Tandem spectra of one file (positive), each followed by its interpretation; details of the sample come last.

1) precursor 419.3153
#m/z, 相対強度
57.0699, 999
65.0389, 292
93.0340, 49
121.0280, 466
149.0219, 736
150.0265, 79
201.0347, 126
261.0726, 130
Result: [M+H]+ of Diisononyl phthalate (C26H42O4); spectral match. CC(C)CCCCCCOC(=O)c1ccccc1C(=O)OCCCCCCC(C)C A positional isomer or stereoisomer could give the same spectrum. Belongs to Benzenoids > Benzene and substituted derivatives. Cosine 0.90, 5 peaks. It comes off at 807 s.
Peak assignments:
- 121.0280 C7H5O2+
- 93.0340 C6H5O+
- 65.0389 C5H5+
- 57.0699 C4H9+

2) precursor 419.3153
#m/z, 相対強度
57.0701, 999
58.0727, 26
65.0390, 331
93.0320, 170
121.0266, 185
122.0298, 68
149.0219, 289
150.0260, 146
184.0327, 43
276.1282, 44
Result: [M+H]+ of Diisononyl phthalate (C26H42O4); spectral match. CC(C)CCCCCCOC(=O)c1ccccc1C(=O)OCCCCCCC(C)C No standard was run, so an isomer is possible. (Benzenoids > Benzene and substituted derivatives). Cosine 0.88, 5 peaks. It comes off at 808 s.
Peak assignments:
- 65.0390 C5H5+
- 57.0701 C4H9+

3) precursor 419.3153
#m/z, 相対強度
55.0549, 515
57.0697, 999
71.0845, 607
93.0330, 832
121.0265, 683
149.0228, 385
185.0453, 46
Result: [M+H]+ of Diisononyl phthalate (C26H42O4); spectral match. CC(C)CCCCCCOC(=O)c1ccccc1C(=O)OCCCCCCC(C)C Regioisomers cannot be ruled out by MS2. Belongs to Benzenoids > Benzene and substituted derivatives. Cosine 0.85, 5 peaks. It comes off at 811 s.
Peak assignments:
- 149.0228 C8H5O3+
- 93.0330 C6H5O+
- 71.0845 C5H11+
- 57.0697 C4H9+

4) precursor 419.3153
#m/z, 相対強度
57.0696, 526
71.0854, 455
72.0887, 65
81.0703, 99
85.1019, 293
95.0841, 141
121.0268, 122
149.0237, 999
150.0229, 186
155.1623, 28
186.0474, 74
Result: Neutral formula C26H42O4 ([M+H]+); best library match Diisononyl phthalate, SMILES CC(C)CCCCCCOC(=O)c1ccccc1C(=O)OCCCCCCC(C)C. Regioisomers cannot be ruled out by MS2. (Benzene and substituted derivatives). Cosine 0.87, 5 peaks. It comes off at 813 s.
Peak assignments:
- 149.0237 C8H5O3+
- 85.1019 C6H13+
- 71.0854 C5H11+
- 57.0696 C4H9+

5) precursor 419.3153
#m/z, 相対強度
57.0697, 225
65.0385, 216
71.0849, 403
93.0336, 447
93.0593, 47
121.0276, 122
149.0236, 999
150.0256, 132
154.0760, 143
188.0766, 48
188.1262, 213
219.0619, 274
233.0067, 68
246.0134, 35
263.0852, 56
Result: Formula C26H42O4, ion [M+H]+. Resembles Diisononyl phthalate (CC(C)CCCCCCOC(=O)c1ccccc1C(=O)OCCCCCCC(C)C) but not peak for peak; possibly an isomer. Class: Benzenoids / Benzene and substituted derivatives. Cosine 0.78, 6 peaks. It comes off at 813 s.
Peak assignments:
- 149.0236 C8H5O3+
- 121.0276 C7H5O2+
- 93.0336 C6H5O+
- 71.0849 C5H11+
- 65.0385 C5H5+
- 57.0697 C4H9+

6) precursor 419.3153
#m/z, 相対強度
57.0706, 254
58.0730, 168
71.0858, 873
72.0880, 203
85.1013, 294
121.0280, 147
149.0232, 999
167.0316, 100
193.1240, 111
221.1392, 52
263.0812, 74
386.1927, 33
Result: Formula C26H42O4, ion [M+H]+. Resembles Diisononyl phthalate (CC(C)CCCCCCOC(=O)c1ccccc1C(=O)OCCCCCCC(C)C) but not peak for peak; possibly an isomer. Ambiguous: Maxacalcitol (C=C1C(=CC=C2CCCC3(C)C2CCC3C(C)OCCC(C)(C)O)CC(O)CC1O) fits too. Belongs to Benzene and substituted derivatives. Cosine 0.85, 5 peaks. It comes off at 814 s.
Peak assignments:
- 149.0232 C8H5O3+
- 121.0280 C7H5O2+
- 85.1013 C6H13+
- 71.0858 C5H11+
- 57.0706 C4H9+

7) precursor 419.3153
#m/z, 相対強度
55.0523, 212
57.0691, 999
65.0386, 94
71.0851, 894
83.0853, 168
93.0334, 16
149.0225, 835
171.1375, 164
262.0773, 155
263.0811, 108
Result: Neutral formula C26H42O4 ([M+H]+); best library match Diisononyl phthalate, SMILES CC(C)CCCCCCOC(=O)c1ccccc1C(=O)OCCCCCCC(C)C. No standard was run, so an isomer is possible. Class: Benzene and substituted derivatives. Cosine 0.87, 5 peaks. It comes off at 814 s.
Peak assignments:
- 149.0225 C8H5O3+
- 93.0334 C6H5O+
- 71.0851 C5H11+
- 65.0386 C5H5+
- 57.0691 C4H9+

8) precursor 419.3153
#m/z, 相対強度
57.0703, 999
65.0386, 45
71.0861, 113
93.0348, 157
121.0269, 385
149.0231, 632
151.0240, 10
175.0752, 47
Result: C26H42O4, seen as [M+H]+. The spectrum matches Diisononyl phthalate, CC(C)CCCCCCOC(=O)c1ccccc1C(=O)OCCCCCCC(C)C (MSI level 2). Isomers are not excluded. Class: Benzene and substituted derivatives. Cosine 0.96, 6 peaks. It comes off at 821 s.
Peak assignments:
- 149.0231 C8H5O3+
- 71.0861 C5H11+
- 65.0386 C5H5+
- 57.0703 C4H9+

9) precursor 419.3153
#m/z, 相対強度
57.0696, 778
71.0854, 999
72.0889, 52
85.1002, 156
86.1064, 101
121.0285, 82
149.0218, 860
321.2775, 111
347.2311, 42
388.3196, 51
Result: Level 2: Diisononyl phthalate | C26H42O4 | [M+H]+ | CC(C)CCCCCCOC(=O)c1ccccc1C(=O)OCCCCCCC(C)C Could also be Maxacalcitol (C=C1C(=CC=C2CCCC3(C)C2CCC3C(C)OCCC(C)(C)O)CC(O)CC1O). (Benzenoids / Benzene and substituted derivatives). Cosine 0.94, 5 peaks. It comes off at 822 s.
Peak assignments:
- 121.0285 C7H5O2+
- 85.1002 C6H13+
- 71.0854 C5H11+
- 57.0696 C4H9+

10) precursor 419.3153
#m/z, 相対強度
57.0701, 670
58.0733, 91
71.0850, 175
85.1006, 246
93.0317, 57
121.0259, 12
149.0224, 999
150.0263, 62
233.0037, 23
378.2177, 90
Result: [M+H]+ of Diisononyl phthalate (C26H42O4); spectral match. CC(C)CCCCCCOC(=O)c1ccccc1C(=O)OCCCCCCC(C)C No standard was run, so an isomer is possible. (Benzene and substituted derivatives). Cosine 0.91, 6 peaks. It comes off at 823 s.
Peak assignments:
- 149.0224 C8H5O3+
- 85.1006 C6H13+
- 71.0850 C5H11+
- 57.0701 C4H9+

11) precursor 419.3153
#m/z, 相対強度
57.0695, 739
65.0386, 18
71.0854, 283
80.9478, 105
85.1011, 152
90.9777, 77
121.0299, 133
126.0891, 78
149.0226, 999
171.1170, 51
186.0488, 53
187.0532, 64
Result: Putatively Diisononyl phthalate (C26H42O4, [M+H]+): CC(C)CCCCCCOC(=O)c1ccccc1C(=O)OCCCCCCC(C)C A positional isomer or stereoisomer could give the same spectrum. Class: Benzenoids / Benzene and substituted derivatives. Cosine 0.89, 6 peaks. It comes off at 826 s.
Peak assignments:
- 149.0226 C8H5O3+
- 85.1011 C6H13+
- 71.0854 C5H11+
- 65.0386 C5H5+
- 57.0695 C4H9+

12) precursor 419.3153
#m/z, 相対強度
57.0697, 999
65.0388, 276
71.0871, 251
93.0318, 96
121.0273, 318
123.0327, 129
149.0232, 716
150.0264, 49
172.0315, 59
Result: [M+H]+, C26H42O4, CC(C)CCCCCCOC(=O)c1ccccc1C(=O)OCCCCCCC(C)C, Diisononyl phthalate [level 2] Isomers are not excluded. (Benzenoids > Benzene and substituted derivatives). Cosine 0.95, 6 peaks. It comes off at 828 s.
Peak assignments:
- 149.0232 C8H5O3+
- 65.0388 C5H5+
- 57.0697 C4H9+

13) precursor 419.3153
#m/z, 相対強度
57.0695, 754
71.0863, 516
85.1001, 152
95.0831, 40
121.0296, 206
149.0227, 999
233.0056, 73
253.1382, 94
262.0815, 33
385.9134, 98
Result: Putatively Diisononyl phthalate (C26H42O4, [M+H]+): C(=O)(OCCCCCCC(C)C)c1ccccc1C(=O)OCCCCCCC(C)C Stereochemistry is not determined. Class: Benzenoids / Benzene and substituted derivatives. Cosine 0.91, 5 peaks. It comes off at 832 s.
Peak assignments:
- 149.0227 C8H5O3+
- 85.1001 C6H13+
- 71.0863 C5H11+
- 57.0695 C4H9+

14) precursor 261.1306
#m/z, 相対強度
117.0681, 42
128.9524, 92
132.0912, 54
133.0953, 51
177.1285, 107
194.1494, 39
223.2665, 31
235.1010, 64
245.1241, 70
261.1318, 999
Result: Unknown. It comes off at 840 s.

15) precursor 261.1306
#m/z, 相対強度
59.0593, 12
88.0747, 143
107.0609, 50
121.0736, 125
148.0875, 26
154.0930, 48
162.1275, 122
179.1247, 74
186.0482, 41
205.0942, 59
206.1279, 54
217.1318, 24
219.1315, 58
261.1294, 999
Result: Unassigned. It comes off at 844 s.

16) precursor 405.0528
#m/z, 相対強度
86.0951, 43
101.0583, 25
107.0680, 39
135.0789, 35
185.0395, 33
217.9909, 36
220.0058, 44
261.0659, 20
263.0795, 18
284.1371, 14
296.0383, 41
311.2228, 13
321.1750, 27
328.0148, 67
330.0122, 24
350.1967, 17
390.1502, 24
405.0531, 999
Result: No annotation. It comes off at 850 s.

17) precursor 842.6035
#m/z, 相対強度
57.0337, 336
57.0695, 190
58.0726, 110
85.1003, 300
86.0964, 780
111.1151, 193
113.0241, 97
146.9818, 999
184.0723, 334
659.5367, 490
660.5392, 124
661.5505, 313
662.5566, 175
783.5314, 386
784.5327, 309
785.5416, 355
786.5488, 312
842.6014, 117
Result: C48H86NNaO7P+; most likely C48H86NO7P as [M+Na]+. No structure assigned. Likely class: Glycerophospholipids. Estimated probability 0.91. It comes off at 851 s.
Peak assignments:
- 842.6014 precursor
- 786.5488 C45H80NaO7P+•
- 785.5416 C45H79NaO7P+ loss of C3H7N
- 783.5314 C45H77NaO7P+ loss of C3H9N
- 146.9818 C2H5NaO4P+
- 113.0241 C5H5O3+
- 86.0964 C5H12N+
- 85.1003 C6H13+
- 57.0695 C4H9+
- 57.0337 C3H5O+

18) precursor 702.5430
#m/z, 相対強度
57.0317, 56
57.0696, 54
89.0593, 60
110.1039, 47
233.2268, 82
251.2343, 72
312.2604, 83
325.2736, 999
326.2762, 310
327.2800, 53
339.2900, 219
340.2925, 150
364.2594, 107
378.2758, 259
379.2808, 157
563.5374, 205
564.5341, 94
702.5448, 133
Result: Ion formula C39H77NO7P+; adduct and structure open. Likely class: Glycerophospholipids. Estimated probability 1.00. It comes off at 851 s.
Peak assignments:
- 702.5448 precursor
- 564.5341 C36H70NO3+
- 563.5374 C37H71O3+
- 378.2758 C19H41NO4P+
- 364.2594 C18H39NO4P+
- 339.2900 C21H39O3+
- 325.2736 C20H37O3+
- 233.2268 C17H29+
- 57.0696 C4H9+

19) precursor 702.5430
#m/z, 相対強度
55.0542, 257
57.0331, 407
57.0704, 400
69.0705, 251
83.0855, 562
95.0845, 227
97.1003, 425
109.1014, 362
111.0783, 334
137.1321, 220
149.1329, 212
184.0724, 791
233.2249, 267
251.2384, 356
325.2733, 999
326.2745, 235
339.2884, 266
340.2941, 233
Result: Tentative composition C39H77NO7P+. Likely class: Glycerophospholipids. Estimated probability 0.74. It comes off at 852 s.
Peak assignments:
- 339.2884 C21H39O3+
- 325.2733 C20H37O3+
- 184.0724 C5H15NO4P+
- 149.1329 C11H17+
- 137.1321 C10H17+
- 109.1014 C8H13+
- 97.1003 C7H13+
- 95.0845 C7H11+
- 83.0855 C6H11+
- 69.0705 C5H9+
- 57.0704 C4H9+
- 57.0331 C3H5O+
- 55.0542 C4H7+

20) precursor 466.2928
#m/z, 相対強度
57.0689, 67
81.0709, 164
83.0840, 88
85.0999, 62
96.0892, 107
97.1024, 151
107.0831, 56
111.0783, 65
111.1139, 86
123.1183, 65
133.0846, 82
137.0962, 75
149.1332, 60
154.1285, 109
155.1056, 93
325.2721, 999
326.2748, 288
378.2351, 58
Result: LPE 17:1, C22H44NO7P, [M+H]+; lysophosphatidylethanolamine by its class-specific fragments. The chain is known only by its carbons and double bonds. It comes off at 853 s.
Peak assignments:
- 325.2721 C20H37O3+
- 155.1056 C9H15O2+
- 149.1332 C11H17+
- 137.0962 C9H13O+
- 57.0689 C4H9+

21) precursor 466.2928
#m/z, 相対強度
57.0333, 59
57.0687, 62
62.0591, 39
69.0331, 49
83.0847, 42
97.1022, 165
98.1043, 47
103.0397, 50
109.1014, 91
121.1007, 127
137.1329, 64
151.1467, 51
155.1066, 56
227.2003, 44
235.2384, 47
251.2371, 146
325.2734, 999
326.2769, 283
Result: LPE 17:1, C22H44NO7P, [M+H]+; lysophosphatidylethanolamine by its class-specific fragments. It comes off at 855 s.
Peak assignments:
- 325.2734 C20H37O3+
- 251.2371 C17H31O+
- 227.2003 C14H27O2+
- 155.1066 C9H15O2+
- 137.1329 C10H17+
- 121.1007 C9H13+
- 109.1014 C8H13+
- 103.0397 C4H7O3+
- 83.0847 C6H11+
- 69.0331 C4H5O+
- 57.0333 C3H5O+

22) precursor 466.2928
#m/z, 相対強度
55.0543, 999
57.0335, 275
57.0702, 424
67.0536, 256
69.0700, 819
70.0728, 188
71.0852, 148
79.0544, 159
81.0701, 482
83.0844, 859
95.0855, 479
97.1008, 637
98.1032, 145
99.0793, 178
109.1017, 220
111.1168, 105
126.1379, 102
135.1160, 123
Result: Ion formula C22H45NO7P+; adduct and structure open. Likely class: Glycerophospholipids. Estimated probability 0.98. It comes off at 856 s.
Peak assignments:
- 135.1160 C10H15+
- 111.1168 C8H15+
- 109.1017 C8H13+
- 97.1008 C7H13+
- 95.0855 C7H11+
- 81.0701 C6H9+
- 79.0544 C6H7+
- 71.0852 C5H11+
- 69.0700 C5H9+
- 67.0536 C5H7+
- 57.0702 C4H9+
- 57.0335 C3H5O+
- 55.0543 C4H7+

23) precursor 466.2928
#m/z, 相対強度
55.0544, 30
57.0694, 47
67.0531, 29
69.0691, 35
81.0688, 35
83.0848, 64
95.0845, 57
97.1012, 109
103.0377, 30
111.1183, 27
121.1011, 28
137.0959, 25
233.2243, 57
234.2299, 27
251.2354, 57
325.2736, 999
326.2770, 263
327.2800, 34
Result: LPE 17:1, C22H44NO7P, [M+H]+; lysophosphatidylethanolamine by its class-specific fragments. It comes off at 857 s.
Peak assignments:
- 325.2736 C20H37O3+
- 251.2354 C17H31O+
- 97.1012 C7H13+
- 95.0845 C7H11+
- 83.0848 C6H11+
- 57.0694 C4H9+

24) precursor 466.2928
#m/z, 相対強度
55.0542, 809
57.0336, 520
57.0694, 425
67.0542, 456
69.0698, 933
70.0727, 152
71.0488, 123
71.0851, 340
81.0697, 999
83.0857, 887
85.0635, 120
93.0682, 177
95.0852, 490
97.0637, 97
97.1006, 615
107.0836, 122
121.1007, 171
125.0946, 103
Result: Ion formula C22H45NO7P+; adduct and structure open. Likely class: Glycerophospholipids. Estimated probability 0.98. It comes off at 858 s.
Peak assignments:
- 121.1007 C9H13+
- 97.1006 C7H13+
- 95.0852 C7H11+
- 83.0857 C6H11+
- 81.0697 C6H9+
- 71.0851 C5H11+
- 71.0488 C4H7O+
- 69.0698 C5H9+
- 67.0542 C5H7+
- 57.0694 C4H9+
- 57.0336 C3H5O+
- 55.0542 C4H7+

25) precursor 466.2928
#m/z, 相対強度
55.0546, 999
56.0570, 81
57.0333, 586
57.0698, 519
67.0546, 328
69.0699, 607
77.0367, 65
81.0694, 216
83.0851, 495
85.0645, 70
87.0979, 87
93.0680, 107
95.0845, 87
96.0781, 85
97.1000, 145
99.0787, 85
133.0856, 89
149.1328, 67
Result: Ion formula C22H45NO7P+; adduct and structure open. Likely class: Glycerophospholipids. Estimated probability 0.98. It comes off at 858 s.
Peak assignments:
- 149.1328 C11H17+
- 133.0856 C6H13O3+
- 95.0845 C7H11+
- 85.0645 C5H9O+
- 83.0851 C6H11+
- 81.0694 C6H9+
- 69.0699 C5H9+
- 67.0546 C5H7+
- 57.0698 C4H9+
- 57.0333 C3H5O+
- 55.0546 C4H7+

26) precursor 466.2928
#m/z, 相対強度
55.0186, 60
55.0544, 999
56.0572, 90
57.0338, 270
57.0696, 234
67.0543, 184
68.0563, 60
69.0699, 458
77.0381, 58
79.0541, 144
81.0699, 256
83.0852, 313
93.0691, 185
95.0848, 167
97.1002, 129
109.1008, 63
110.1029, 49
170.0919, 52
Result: Ion formula C22H45NO7P+; adduct and structure open. Likely class: Glycerophospholipids. Estimated probability 0.98. It comes off at 861 s.
Peak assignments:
- 109.1008 C8H13+
- 97.1002 C7H13+
- 95.0848 C7H11+
- 93.0691 C7H9+
- 83.0852 C6H11+
- 81.0699 C6H9+
- 79.0541 C6H7+
- 77.0381 C6H5+
- 69.0699 C5H9+
- 67.0543 C5H7+
- 57.0696 C4H9+
- 57.0338 C3H5O+
- 55.0544 C4H7+
- 55.0186 C3H3O+

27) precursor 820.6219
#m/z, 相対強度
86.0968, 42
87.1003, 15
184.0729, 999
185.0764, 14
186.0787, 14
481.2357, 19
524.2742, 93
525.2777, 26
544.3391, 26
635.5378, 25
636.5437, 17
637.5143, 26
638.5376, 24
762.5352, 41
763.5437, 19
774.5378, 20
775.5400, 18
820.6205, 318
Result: Level 3: PC O-40:6 | C48H86NO7P | [M+H]+. It comes off at 866 s.
Peak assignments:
- 820.6205 precursor
- 524.2742 C27H43NO7P+
- 184.0729 C5H15NO4P+
- 86.0968 C5H12N+

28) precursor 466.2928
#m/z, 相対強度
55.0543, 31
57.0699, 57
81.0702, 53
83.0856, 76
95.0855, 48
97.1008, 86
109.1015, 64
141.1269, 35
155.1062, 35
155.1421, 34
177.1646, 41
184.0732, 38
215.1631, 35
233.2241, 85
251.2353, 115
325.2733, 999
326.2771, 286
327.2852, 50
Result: Level 3: LPE 17:1 | C22H44NO7P | [M+H]+. It comes off at 867 s.
Peak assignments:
- 325.2733 C20H37O3+
- 177.1646 C13H21+
- 109.1015 C8H13+
- 97.1008 C7H13+
- 95.0855 C7H11+
- 83.0856 C6H11+
- 81.0702 C6H9+
- 57.0699 C4H9+

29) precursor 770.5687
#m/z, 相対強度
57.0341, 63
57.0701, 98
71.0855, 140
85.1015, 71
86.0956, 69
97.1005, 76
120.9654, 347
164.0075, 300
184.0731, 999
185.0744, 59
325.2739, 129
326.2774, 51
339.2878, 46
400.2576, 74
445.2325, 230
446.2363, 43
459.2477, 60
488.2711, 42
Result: Tentative composition C43H81NO8P+. Estimated probability 0.71. It comes off at 868 s.
Peak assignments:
- 445.2325 C22H38O7P+
- 339.2878 C21H39O3+
- 325.2739 C20H37O3+
- 184.0731 C5H15NO4P+
- 97.1005 C7H13+
- 86.0956 C5H12N+
- 85.1015 C6H13+
- 71.0855 C5H11+
- 57.0701 C4H9+
- 57.0341 C3H5O+

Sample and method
Organism: Tunicata
Acquired on: 6545 Q-TOF LC/MS
Preparation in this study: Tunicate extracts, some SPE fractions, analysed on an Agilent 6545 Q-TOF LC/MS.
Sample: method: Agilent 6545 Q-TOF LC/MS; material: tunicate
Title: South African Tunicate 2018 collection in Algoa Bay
